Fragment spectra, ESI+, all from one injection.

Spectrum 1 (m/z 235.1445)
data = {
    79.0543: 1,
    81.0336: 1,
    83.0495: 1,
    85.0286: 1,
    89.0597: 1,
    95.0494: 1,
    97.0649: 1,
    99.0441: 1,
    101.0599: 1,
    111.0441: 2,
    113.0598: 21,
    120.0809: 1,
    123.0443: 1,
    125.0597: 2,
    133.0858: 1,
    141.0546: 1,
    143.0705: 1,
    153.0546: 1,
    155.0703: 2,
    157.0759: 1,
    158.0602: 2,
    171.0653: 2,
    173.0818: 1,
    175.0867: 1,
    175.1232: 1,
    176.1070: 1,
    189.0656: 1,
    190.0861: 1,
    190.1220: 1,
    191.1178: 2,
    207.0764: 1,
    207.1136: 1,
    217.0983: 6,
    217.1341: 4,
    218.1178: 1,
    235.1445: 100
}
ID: Ion formula C13H19N2O2+; adduct and structure open. Retention time: 2.6 min.
Assigned peaks: 83.0495: C5H7O+; 95.0494: C6H7O+; 97.0649: C6H9O+; 99.0441: C5H7O2+; 101.0599: C5H9O2+; 111.0441: C6H7O2+; 113.0598: C6H9O2+; 120.0809: C8H10N+; 123.0443: C7H7O2+; 125.0597: C7H9O2+; 157.0759: C10H9N2+ loss of C3H10O2; 158.0602: C10H8NO+ loss of C3H11NO; 175.0867: C10H11N2O+ loss of C3H8O; 176.1070: C11H14NO+ loss of C2H5NO; 191.1178: C11H15N2O+ loss of C2H4O; 207.1136: C11H15N2O2+ loss of C2H4; 217.1341: C13H17N2O+ loss of H2O; 235.1445: C13H19N2O2+ precursor

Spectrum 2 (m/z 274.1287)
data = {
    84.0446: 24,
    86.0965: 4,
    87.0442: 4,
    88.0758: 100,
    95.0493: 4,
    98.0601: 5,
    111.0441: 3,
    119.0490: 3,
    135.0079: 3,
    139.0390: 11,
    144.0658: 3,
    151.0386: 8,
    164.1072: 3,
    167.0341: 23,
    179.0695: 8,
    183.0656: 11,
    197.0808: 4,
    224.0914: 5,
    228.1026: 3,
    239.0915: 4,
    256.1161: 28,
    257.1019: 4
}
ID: Ion formula C12H20NO6+; adduct and structure open. Retention time: 2.4 min.
Assigned peaks: 84.0446: C4H6NO+; 88.0758: C4H10NO+; 95.0493: C6H7O+; 98.0601: C5H8NO+; 139.0390: C7H7O3+; 179.0695: C10H11O3+ loss of C2H9NO3; 183.0656: C9H11O4+ loss of C3H9NO2; 224.0914: C11H14NO4+ loss of CH6O2; 257.1019: C12H17O6+ loss of NH3

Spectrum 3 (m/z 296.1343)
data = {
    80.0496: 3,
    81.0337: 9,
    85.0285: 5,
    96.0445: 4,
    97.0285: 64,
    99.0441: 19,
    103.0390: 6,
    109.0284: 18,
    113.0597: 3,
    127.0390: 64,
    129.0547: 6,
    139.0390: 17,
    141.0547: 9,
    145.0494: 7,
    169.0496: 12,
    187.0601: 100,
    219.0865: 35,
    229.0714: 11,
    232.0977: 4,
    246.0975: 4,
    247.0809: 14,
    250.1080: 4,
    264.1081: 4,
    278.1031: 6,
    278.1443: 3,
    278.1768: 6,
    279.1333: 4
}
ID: Ion C11H22NO8+, likely [M+NH4]+ of C11H18O8; structure open. Retention time: 2.3 min.
Assigned peaks: 81.0337: C5H5O+; 85.0285: C4H5O2+; 97.0285: C5H5O2+; 99.0441: C5H7O2+; 103.0390: C4H7O3+; 109.0284: C6H5O2+; 127.0390: C6H7O3+; 129.0547: C6H9O3+; 139.0390: C7H7O3+; 141.0547: C7H9O3+; 145.0494: C6H9O4+; 169.0496: C8H9O4+; 187.0601: C8H11O5+; 219.0865: C9H15O6+ loss of C2H7NO2; 229.0714: C10H13O6+ loss of CH9NO2; 247.0809: C10H15O7+ loss of CH7NO; 264.1081: C10H18NO7+ loss of CH4O

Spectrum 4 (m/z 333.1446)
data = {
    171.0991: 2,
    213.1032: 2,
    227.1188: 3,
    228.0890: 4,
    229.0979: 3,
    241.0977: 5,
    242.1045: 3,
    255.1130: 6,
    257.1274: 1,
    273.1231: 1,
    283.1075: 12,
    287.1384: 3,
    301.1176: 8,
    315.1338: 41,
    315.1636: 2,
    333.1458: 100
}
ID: Ion C17H21N2O5+, likely [M+H]+ of C17H20N2O5; structure open. Retention time: 2.9 min.
Assigned peaks: 213.1032: C13H13N2O+; 227.1188: C14H15N2O+; 228.0890: C13H12N2O2+•; 229.0979: C13H13N2O2+; 241.0977: C14H13N2O2+ loss of C3H8O3; 255.1130: C15H15N2O2+ loss of C2H6O3; 283.1075: C16H15N2O3+ loss of CH6O2; 287.1384: C16H19N2O3+ loss of CH2O2; 301.1176: C16H17N2O4+ loss of CH4O; 315.1338: C17H19N2O4+ loss of H2O; 333.1458: C17H21N2O5+ precursor

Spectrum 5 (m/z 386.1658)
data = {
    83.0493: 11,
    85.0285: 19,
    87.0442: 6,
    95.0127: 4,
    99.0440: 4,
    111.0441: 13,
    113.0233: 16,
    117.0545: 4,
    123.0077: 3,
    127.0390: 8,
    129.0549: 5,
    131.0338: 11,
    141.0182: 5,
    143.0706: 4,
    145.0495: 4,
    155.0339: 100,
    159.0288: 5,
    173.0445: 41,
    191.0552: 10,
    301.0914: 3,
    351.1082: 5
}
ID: Ion C14H28NO11+, likely [M+NH4]+ of C14H24O11; structure open. Class: Organooxygen compounds. Retention time: 1.9 min.
Assigned peaks: 83.0493: C5H7O+; 85.0285: C4H5O2+; 87.0442: C4H7O2+; 99.0440: C5H7O2+; 111.0441: C6H7O2+; 113.0233: C5H5O3+; 127.0390: C6H7O3+; 129.0549: C6H9O3+; 131.0338: C5H7O4+; 141.0182: C6H5O4+; 145.0495: C6H9O4+; 155.0339: C7H7O4+; 159.0288: C6H7O5+; 173.0445: C7H9O5+; 191.0552: C7H11O6+

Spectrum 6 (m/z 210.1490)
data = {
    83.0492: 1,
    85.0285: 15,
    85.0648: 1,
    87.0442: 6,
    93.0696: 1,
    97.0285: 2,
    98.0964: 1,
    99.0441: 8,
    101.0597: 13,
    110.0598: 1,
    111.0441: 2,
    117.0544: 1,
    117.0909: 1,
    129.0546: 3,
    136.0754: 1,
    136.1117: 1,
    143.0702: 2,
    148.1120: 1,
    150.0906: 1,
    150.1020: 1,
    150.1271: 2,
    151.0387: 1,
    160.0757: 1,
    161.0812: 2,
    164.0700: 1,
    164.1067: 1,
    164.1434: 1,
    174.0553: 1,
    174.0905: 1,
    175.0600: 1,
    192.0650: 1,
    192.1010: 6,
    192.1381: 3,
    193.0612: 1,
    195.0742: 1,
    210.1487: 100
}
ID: Ion formula C12H20NO2+; adduct and structure open. Retention time: 2.0 min.
Assigned peaks: 83.0492: C5H7O+; 85.0285: C4H5O2+; 85.0648: C5H9O+; 87.0442: C4H7O2+; 93.0696: C7H9+; 97.0285: C5H5O2+; 99.0441: C5H7O2+; 101.0597: C5H9O2+; 110.0598: C6H8NO+; 111.0441: C6H7O2+ loss of C6H13N; 117.0909: C6H13O2+ loss of C6H7N; 136.0754: C8H10NO+ loss of C4H10O; 136.1117: C9H14N+ loss of C3H6O2; 148.1120: C10H14N+ loss of C2H6O2; 150.0906: C9H12NO+ loss of C3H8O; 150.1271: C10H16N+ loss of C2H4O2; 164.1067: C10H14NO+ loss of C2H6O; 164.1434: C11H18N+ loss of CH2O2; 192.1381: C12H18NO+ loss of H2O; 210.1487: C12H20NO2+ precursor

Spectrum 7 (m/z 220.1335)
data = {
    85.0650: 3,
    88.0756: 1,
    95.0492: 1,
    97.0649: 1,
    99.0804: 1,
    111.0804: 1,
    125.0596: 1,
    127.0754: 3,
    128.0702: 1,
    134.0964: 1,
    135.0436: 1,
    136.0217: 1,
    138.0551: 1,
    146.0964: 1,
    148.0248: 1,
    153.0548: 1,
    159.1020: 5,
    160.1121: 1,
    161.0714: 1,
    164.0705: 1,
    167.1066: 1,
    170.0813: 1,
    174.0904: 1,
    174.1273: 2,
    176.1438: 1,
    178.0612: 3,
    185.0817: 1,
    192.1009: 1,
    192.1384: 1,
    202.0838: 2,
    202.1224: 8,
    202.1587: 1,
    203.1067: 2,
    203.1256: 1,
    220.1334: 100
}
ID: Ion formula C13H18NO2+; adduct and structure open. Retention time: 2.8 min.
Assigned peaks: 85.0650: C5H9O+; 88.0756: C4H10NO+; 95.0492: C6H7O+; 97.0649: C6H9O+; 99.0804: C6H11O+; 111.0804: C7H11O+; 125.0596: C7H9O2+ loss of C6H9N; 127.0754: C7H11O2+ loss of C6H7N; 128.0702: C6H10NO2+ loss of C7H8; 134.0964: C9H12N+ loss of C4H6O2; 135.0436: C8H7O2+ loss of C5H11N; 138.0551: C7H8NO2+ loss of C6H10; 146.0964: C10H12N+ loss of C3H6O2; 160.1121: C11H14N+ loss of C2H4O2; 164.0705: C9H10NO2+ loss of C4H8; 167.1066: C10H15O2+ loss of C3H3N; 174.0904: C11H12NO+ loss of C2H6O; 174.1273: C12H16N+ loss of CH2O2; 176.1438: C12H18N+ loss of CO2; 192.1384: C12H18NO+ loss of CO; 202.1224: C13H16NO+ loss of H2O; 203.1067: C13H15O2+ loss of NH3; 220.1334: C13H18NO2+ precursor

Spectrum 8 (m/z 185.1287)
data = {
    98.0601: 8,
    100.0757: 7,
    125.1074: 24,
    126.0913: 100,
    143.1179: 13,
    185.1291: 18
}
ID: Ion formula C9H17N2O2+; adduct and structure open. Class: Pyrrolidines. Retention time: 2.2 min.
Assigned peaks: 98.0601: C5H8NO+ loss of C4H9NO; 100.0757: C5H10NO+ loss of C4H7NO; 125.1074: C7H13N2+ loss of C2H4O2; 126.0913: C7H12NO+ loss of C2H5NO; 143.1179: C7H15N2O+ loss of C2H2O; 185.1291: C9H17N2O2+ precursor

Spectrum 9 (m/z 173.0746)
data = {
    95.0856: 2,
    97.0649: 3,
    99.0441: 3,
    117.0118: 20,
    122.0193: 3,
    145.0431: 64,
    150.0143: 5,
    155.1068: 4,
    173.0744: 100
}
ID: Ion C7H13N2OS+, likely [M+H]+ of C7H12N2OS; structure open. Retention time: 2.1 min.
Assigned peaks: 97.0649: C6H9O+ loss of CH4N2S; 117.0118: C3H5N2OS+ loss of C4H8; 145.0431: C5H9N2OS+ loss of C2H4; 173.0744: C7H13N2OS+ precursor

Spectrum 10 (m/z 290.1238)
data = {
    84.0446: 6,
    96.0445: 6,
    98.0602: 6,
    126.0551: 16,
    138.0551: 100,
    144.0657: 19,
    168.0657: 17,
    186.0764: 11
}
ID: Ion formula C12H20NO7+; adduct and structure open. Class: Organooxygen compounds. Retention time: 2.7 min.
Assigned peaks: 84.0446: C4H6NO+; 96.0445: C5H6NO+; 98.0602: C5H8NO+; 126.0551: C6H8NO2+; 138.0551: C7H8NO2+; 144.0657: C6H10NO3+; 168.0657: C8H10NO3+; 186.0764: C8H12NO4+

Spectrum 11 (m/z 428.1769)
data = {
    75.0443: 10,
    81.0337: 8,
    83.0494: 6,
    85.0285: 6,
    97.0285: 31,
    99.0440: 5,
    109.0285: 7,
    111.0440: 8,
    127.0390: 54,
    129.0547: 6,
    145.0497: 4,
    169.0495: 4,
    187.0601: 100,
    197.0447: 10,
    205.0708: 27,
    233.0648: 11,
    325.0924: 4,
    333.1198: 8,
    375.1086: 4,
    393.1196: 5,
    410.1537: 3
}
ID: Ion C16H30NO12+, likely [M+NH4]+ of C16H26O12; structure open. Retention time: 2.0 min.
Assigned peaks: 75.0443: C3H7O2+; 81.0337: C5H5O+; 83.0494: C5H7O+; 85.0285: C4H5O2+; 97.0285: C5H5O2+; 99.0440: C5H7O2+; 109.0285: C6H5O2+; 111.0440: C6H7O2+; 127.0390: C6H7O3+; 129.0547: C6H9O3+; 145.0497: C6H9O4+; 187.0601: C8H11O5+; 197.0447: C9H9O5+; 205.0708: C8H13O6+; 233.0648: C9H13O7+

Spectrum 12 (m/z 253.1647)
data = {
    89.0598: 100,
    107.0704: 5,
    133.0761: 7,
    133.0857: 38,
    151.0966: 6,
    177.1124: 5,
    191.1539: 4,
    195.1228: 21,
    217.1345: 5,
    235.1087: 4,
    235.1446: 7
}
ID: Ion C11H25O6+, likely [M+H]+ of C11H24O6; structure open. Class: Organooxygen compounds. Retention time: 3.0 min.
Assigned peaks: 89.0598: C4H9O2+; 107.0704: C4H11O3+; 133.0857: C6H13O3+; 151.0966: C6H15O4+; 177.1124: C8H17O4+ loss of C3H8O2; 195.1228: C8H19O5+ loss of C3H6O

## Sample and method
Source given for the study: environmental samples
Instrument: Q Exactive
Study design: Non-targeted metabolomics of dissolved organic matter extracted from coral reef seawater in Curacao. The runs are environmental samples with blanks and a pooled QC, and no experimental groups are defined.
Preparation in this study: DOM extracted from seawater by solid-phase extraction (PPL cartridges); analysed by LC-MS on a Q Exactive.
Run details: extract: solid-phase extraction (PPL); setting: coral reef; material: coral reef seawater dissolved organic matter; method: Q Exactive LC-MS
Title: DOM - Curacao Coral Reef
Tags: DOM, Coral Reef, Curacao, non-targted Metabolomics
